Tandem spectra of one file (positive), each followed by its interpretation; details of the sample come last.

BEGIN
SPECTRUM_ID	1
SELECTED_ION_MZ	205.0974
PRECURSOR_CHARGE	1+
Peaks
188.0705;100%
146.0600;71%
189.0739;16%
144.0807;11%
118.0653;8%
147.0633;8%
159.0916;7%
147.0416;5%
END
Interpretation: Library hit: Tryptophan; C11H12N2O2; [M+H]+; c1ccc2c(CC(N)C(=O)O)c[nH]c2c1. Ambiguous: O=C(O)CNCc1c[nH]c2ccccc12 fits too. Class: Organoheterocyclic compounds / Indoles and derivatives. Elutes at 77 s.
Peak assignments: 118.0653: C8H8N+ (C3H5NO2 lost); 144.0807: C10H10N+ (CH3NO2 lost); 146.0600: C9H8NO+ (C2H5NO lost); 159.0916: C10H11N2+ (CH2O2 lost); 188.0705: C11H10NO2+ (NH3 lost)

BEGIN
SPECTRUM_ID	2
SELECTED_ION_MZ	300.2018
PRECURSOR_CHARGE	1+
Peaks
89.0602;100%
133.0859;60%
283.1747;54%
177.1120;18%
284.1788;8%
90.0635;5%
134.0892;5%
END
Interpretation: Hexaethylene glycol, OCCOCCOCCOCCOCCOCCO; C12H26O7, [M+NH4]+. No standard was run. Class: Organooxygen compounds. Estimated probability 0.94. Elutes at 78 s.
Possible structures for C12H26O7 [M+NH4]+ (probability): Hexaethylene glycol, OCCOCCOCCOCCOCCOCCO, p=94%; other, p=6%
Peak assignments: 89.0602: C4H9O2+ from *CCOCCO; 133.0859: C6H13O3+ from *CCOCCOCCO; 283.1747: C12H27O7+ (NH3 lost)

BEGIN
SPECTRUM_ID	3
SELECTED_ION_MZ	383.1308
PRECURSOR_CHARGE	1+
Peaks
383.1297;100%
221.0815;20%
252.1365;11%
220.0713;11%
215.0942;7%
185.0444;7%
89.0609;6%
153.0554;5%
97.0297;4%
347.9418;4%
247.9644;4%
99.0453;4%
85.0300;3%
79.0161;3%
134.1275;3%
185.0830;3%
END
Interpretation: The ion is C16H24NaO9+. Estimated probability 0.96. Elutes at 79 s.
Peak assignments: 79.0161: C3H4NaO+; 153.0554: C8H9O3+; 185.0444: C8H9O5+; 220.0713: C10H13NaO4+•; 221.0815: C12H13O4+; 252.1365: C14H20O4+•; 383.1297: precursor

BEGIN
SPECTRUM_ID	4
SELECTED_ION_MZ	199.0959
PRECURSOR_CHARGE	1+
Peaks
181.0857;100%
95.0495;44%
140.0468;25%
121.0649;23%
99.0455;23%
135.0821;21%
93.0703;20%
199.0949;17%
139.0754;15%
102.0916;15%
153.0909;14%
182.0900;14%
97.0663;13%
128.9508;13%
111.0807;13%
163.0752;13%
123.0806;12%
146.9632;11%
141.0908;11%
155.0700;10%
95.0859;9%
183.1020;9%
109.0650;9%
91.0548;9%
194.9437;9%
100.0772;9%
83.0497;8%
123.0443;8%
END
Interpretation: C10H15O4+; most likely C10H14O4 as [M+H]+. No structure assigned. Estimated probability 0.87. Elutes at 80 s.
Peak assignments: 83.0497: C5H7O+; 91.0548: C7H7+; 93.0703: C7H9+; 95.0495: C6H7O+; 95.0859: C7H11+; 109.0650: C7H9O+ (C3H6O3 lost); 111.0807: C7H11O+ (C3H4O3 lost); 121.0649: C8H9O+ (C2H6O3 lost); 123.0443: C7H7O2+ (C3H8O2 lost); 123.0806: C8H11O+ (C2H4O3 lost); 139.0754: C8H11O2+ (C2H4O2 lost); 140.0468: C7H8O3+•; 141.0908: C8H13O2+ (C2H2O2 lost); 153.0909: C9H13O2+ (CH2O2 lost); 155.0700: C8H11O3+ (C2H4O lost); 163.0752: C10H11O2+ (2 H2O lost); 181.0857: C10H13O3+ (H2O lost); 199.0949: precursor

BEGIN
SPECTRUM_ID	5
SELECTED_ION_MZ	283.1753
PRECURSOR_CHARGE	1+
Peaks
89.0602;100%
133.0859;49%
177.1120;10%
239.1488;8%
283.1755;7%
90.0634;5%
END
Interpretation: Level 2: Hexaethylene glycol | C12H26O7 | [M+H]+ | OCCOCCOCCOCCOCCOCCO. Class: Organooxygen compounds. Elutes at 82 s.
Peak assignments: 89.0602: C4H9O2+ from *CCOCCO; 133.0859: C6H13O3+ from *CCOCCOCCO; 177.1120: C8H17O4+ from *CCOCCOCCOCCO; 239.1488: C10H23O6+ (C2H4O lost); 283.1755: precursor

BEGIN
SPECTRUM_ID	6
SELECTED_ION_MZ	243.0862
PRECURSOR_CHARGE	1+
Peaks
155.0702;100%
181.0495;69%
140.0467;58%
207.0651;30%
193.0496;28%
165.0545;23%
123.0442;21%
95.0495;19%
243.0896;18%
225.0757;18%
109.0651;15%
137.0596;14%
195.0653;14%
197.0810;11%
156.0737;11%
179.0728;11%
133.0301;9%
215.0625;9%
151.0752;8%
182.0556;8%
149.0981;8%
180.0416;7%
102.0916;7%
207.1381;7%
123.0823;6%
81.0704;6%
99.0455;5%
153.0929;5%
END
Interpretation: C11H15O6+; most likely C11H14O6 as [M+H]+. No structure assigned. Class: Organooxygen compounds. Estimated probability 0.97. Elutes at 83 s.
Possible structures for C11H14O6 [M+H]+ (probability): 2,3-dihydroxy-1-(4-hydroxy-3,5-dimethoxyphenyl)propan-1-one, COc1cc(C(=O)C(O)CO)cc(OC)c1O, p=48%; methyl 2-hydroxy-2-(4-hydroxy-3,5-dimethoxyphenyl)acetate, COC(=O)C(O)c1cc(OC)c(O)c(OC)c1, p=4%; other, p=48%
Peak assignments: 81.0704: C6H9+; 95.0495: C6H7O+; 109.0651: C7H9O+; 123.0442: C7H7O2+; 137.0596: C8H9O2+; 140.0467: C7H8O3+•; 151.0752: C9H11O2+ (C2H4O4 lost); 155.0702: C8H11O3+ (C3H4O3 lost); 165.0545: C9H9O3+ (C2H6O3 lost); 181.0495: C9H9O4+ (C2H6O2 lost); 193.0496: C10H9O4+ (CH6O2 lost); 195.0653: C10H11O4+ (CH4O2 lost); 197.0810: C10H13O4+ (CH2O2 lost); 207.0651: C11H11O4+ (2 H2O lost); 225.0757: C11H13O5+ (H2O lost)

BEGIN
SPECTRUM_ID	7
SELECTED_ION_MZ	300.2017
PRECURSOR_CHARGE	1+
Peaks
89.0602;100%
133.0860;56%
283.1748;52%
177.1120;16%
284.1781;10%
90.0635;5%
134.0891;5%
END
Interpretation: Hexaethylene glycol, OCCOCCOCCOCCOCCOCCO; C12H26O7, [M+NH4]+. No standard was run. Class: Organooxygen compounds. Estimated probability 0.94. Elutes at 84 s.
Possible structures for C12H26O7 [M+NH4]+ (probability): Hexaethylene glycol, OCCOCCOCCOCCOCCOCCO, p=94%; other, p=6%
Peak assignments: 89.0602: C4H9O2+ from *CCOCCO; 133.0860: C6H13O3+ from *CCOCCOCCO; 283.1748: C12H27O7+ (NH3 lost)

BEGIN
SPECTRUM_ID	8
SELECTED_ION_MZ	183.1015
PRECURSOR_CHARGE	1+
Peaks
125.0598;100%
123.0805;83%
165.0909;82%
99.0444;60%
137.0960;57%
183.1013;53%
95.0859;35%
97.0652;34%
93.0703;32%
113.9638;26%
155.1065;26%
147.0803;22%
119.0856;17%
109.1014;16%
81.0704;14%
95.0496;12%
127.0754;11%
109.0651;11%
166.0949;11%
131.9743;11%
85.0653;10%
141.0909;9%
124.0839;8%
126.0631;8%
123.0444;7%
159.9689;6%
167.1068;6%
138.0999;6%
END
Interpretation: The ion is C10H15O3+. Estimated probability 1.00. Elutes at 85 s.
Peak assignments: 81.0704: C6H9+; 85.0653: C5H9O+ (C5H6O2 lost); 93.0703: C7H9+ (C3H6O3 lost); 95.0496: C6H7O+ (C4H8O2 lost); 95.0859: C7H11+ (C3H4O3 lost); 97.0652: C6H9O+ (C4H6O2 lost); 99.0444: C5H7O2+ (C5H8O lost); 109.0651: C7H9O+ (C3H6O2 lost); 109.1014: C8H13+ (C2H2O3 lost); 119.0856: C9H11+ (CH2O2 + H2O lost); 123.0444: C7H7O2+ (C3H8O lost); 123.0805: C8H11O+ (C2H4O2 lost); 125.0598: C7H9O2+ (C3H6O lost); 127.0754: C7H11O2+ (C3H4O lost); 137.0960: C9H13O+ (CH2O2 lost); 141.0909: C8H13O2+ (C2H2O lost); 147.0803: C10H11O+ (2 H2O lost); 155.1065: C9H15O2+ (CO lost); 165.0909: C10H13O2+ (H2O lost); 183.1013: precursor

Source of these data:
Organism or sample type: Homo sapiens
MS platform: Q Exactive
Preparation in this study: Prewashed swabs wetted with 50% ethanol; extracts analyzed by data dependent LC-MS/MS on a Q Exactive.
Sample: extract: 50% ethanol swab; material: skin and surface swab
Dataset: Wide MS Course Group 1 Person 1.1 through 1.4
